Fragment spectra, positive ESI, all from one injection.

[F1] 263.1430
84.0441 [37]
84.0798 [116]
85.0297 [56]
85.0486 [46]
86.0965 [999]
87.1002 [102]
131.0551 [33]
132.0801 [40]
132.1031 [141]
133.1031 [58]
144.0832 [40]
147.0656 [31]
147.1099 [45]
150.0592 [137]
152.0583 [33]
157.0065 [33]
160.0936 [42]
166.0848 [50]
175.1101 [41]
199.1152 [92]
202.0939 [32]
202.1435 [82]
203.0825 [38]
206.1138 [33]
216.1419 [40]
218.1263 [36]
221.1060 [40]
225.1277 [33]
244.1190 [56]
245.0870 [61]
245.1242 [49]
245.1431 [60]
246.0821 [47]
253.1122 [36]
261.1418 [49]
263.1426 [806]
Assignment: C11H23N2O3S+; most likely C11H22N2O3S as [M+H]+. No structure assigned. Estimated probability 0.91. RT 114 s.
Fragment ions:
  85.0297 C4H5O2+
  86.0965 C5H12N+
  132.1031 C6H14NO2+
  150.0592 C5H12NO2S+
  263.1426 C11H23N2O3S+ (precursor)

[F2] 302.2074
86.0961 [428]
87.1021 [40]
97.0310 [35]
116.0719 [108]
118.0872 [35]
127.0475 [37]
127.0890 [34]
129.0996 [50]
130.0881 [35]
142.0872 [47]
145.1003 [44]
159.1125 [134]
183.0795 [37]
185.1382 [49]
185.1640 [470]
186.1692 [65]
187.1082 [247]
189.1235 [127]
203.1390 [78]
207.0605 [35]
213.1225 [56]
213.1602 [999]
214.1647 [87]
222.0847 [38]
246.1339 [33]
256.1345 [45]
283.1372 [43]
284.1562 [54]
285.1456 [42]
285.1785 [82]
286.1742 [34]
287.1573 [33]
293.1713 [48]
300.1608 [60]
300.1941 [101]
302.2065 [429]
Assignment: C14H28N3O4+; most likely C14H27N3O4 as [M+H]+. No structure assigned. Estimated probability 0.94. RT 113 s.
Fragment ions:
  86.0961 C5H12N+
  116.0719 C5H10NO2+
  142.0872 C7H12NO2+
  187.1082 C8H15N2O3+
  189.1235 C8H17N2O3+
  203.1390 C9H19N2O3+
  213.1602 C11H21N2O2+
  302.2065 C14H28N3O4+ (precursor)

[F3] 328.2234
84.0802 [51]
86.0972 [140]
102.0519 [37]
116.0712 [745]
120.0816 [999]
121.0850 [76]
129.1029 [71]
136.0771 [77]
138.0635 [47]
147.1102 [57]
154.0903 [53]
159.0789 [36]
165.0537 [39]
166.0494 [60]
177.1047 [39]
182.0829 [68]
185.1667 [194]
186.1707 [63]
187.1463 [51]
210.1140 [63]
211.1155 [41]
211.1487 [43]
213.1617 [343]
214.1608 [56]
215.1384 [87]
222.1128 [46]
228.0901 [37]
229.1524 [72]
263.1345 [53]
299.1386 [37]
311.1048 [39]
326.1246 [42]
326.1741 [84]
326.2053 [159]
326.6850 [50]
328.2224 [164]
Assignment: C16H30N3O4+; most likely C16H29N3O4 as [M+H]+. No structure assigned. Estimated probability 0.92. RT 130 s.
Fragment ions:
  84.0802 C5H10N+
  86.0972 C5H12N+
  116.0712 C5H10NO2+
  120.0816 C8H10N+
  129.1029 C6H13N2O+
  136.0771 C8H10NO+
  182.0829 C9H12NO3+
  185.1667 C10H21N2O+
  210.1140 C11H16NO3+
  213.1617 C11H21N2O2+
  214.1608 C15H20N+
  328.2224 C16H30N3O4+ (precursor)
Candidates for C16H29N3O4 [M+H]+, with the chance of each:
  Leu-Val-Pro, CC(C)CC(N)C(=O)NC(C(=O)N1CCCC1C(=O)O)C(C)C 6%
  Ile-Val-Pro, CCC(C)C(N)C(=O)NC(C(=O)N1CCCC1C(=O)O)C(C)C 6%
  something else 88%

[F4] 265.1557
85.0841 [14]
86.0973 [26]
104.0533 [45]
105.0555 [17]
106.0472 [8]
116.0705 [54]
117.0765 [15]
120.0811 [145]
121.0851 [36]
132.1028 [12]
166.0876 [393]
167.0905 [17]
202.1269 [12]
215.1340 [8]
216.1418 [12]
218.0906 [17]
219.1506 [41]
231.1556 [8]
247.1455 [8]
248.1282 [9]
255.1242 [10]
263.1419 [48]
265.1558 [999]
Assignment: C14H21N2O3+; most likely C14H20N2O3 as [M+H]+. No structure assigned. Class: Carboxylic acids and derivatives. Estimated probability 0.95. RT 130 s.
Fragment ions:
  86.0973 C5H12N+
  116.0705 C5H10NO2+
  120.0811 C8H10N+
  166.0876 C9H12NO2+
  219.1506 C13H19N2O+
  265.1558 C14H21N2O3+ (precursor)
Candidates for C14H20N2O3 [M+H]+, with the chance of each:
  Valylphenylalanine, CC(C)C(N)C(=O)NC(Cc1ccccc1)C(=O)O 30%
  something else 70%

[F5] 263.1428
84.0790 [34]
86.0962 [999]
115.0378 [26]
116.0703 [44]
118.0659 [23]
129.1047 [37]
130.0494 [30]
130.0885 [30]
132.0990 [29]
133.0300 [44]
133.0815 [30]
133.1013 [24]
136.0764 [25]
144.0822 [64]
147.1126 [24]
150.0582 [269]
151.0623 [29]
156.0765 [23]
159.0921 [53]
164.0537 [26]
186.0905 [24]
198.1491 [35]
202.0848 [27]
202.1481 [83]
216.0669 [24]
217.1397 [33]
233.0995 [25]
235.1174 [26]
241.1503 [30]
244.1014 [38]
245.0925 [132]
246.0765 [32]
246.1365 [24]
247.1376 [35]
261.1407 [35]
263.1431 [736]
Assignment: C11H23N2O3S+; most likely C11H22N2O3S as [M+H]+. No structure assigned. Estimated probability 0.90. RT 116 s.
Fragment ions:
  86.0962 C5H12N+
  116.0703 C5H10NO2+
  133.0300 C8H5O2+
  144.0822 C10H10N+
  150.0582 C5H12NO2S+
  159.0921 C10H11N2+
Candidates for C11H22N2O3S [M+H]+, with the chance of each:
  Leu-met, CSCCC(NC(=O)C(N)CC(C)C)C(=O)O 4%
  H-Ile-Met-OH, CCC(C)C(N)C(=O)NC(CCSC)C(=O)O 3%
  CSCCC(NC(=O)C(N)C(C)(C)C)C(=O)O (in silico) 3%
  something else 90%

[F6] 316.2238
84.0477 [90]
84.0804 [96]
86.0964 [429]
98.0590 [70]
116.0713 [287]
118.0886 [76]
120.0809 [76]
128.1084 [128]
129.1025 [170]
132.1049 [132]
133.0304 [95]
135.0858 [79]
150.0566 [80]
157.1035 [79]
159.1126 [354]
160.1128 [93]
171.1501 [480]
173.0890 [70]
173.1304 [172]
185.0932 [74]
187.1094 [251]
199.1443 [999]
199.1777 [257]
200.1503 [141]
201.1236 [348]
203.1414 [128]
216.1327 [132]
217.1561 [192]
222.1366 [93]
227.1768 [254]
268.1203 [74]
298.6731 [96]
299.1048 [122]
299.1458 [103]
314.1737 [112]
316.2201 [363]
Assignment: C15H30N3O4+; most likely C15H29N3O4 as [M+H]+. No structure assigned. Estimated probability 0.91. RT 129 s.
Fragment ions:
  84.0804 C5H10N+
  86.0964 C5H12N+
  116.0713 C5H10NO2+
  120.0809 C8H10N+
  128.1084 C7H14NO+
  129.1025 C6H13N2O+
  150.0566 C8H8NO2+
  159.1126 C7H15N2O2+
  160.1128 C11H14N+
  171.1501 C9H19N2O+
  185.0932 C8H13N2O3+
  187.1094 C8H15N2O3+
  199.1443 C10H19N2O2+
  201.1236 C9H17N2O3+
  217.1561 C10H21N2O3+
  227.1768 C12H23N2O2+

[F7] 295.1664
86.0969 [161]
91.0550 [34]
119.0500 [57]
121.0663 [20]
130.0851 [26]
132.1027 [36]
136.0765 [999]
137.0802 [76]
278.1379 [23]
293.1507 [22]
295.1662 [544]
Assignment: Level 2: H-Tyr-Leu-OH | C15H22N2O4 | [M+H]+ | CC(C)CC(NC(=O)C(N)Cc1ccc(O)cc1)C(=O)O Alternative with the same formula: H-Tyr-Ile-OH (CCC(C)C(NC(=O)C(N)Cc1ccc(O)cc1)C(=O)O). RT 130 s.
Fragment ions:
  86.0969 C5H12N+
  91.0550 C7H7+
  119.0500 C8H7O+
  121.0663 C8H9O+
  132.1027 C6H14NO2+
  136.0765 C8H10NO+
  295.1662 C15H23N2O4+ (precursor)

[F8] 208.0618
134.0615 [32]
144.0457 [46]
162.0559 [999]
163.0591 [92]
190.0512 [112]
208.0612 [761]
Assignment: C10H10NO4+; most likely C10H9NO4 as [M+H]+. No structure assigned. Estimated probability 0.98. RT 123 s.
Fragment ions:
  144.0457 C9H6NO+
  162.0559 C9H8NO2+
  190.0512 C10H8NO3+
  208.0612 C10H10NO4+ (precursor)
Candidates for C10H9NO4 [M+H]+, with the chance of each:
  2-(6-hydroxy-2-oxo-1,3-dihydroindol-3-yl)acetic acid, O=C(O)CC1C(=O)Nc2cc(O)ccc21 8%
  2-(7-hydroxy-2-oxo-1,3-dihydroindol-3-yl)acetic acid, O=C(O)CC1C(=O)Nc2c(O)cccc21 7%
  2-(5-hydroxy-2-oxo-1,3-dihydroindol-3-yl)acetic acid, O=C(O)CC1C(=O)Nc2ccc(O)cc21 (in silico) 5%
  something else 80%

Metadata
Source: Mus musculus
Instrument: maXis
Preparation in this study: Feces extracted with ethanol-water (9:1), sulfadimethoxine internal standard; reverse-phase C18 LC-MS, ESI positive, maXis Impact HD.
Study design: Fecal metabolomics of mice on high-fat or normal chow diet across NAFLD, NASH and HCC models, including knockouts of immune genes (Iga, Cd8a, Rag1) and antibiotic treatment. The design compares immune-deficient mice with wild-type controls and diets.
Run details: health: FVB none; treatment: normal chow diet; strain: FVB; extract: ethanol-water (9:1); method: reverse phase C18, ESI positive, maXis Impact HD; antibiotics: none; time: 5 months; material: feces
Title: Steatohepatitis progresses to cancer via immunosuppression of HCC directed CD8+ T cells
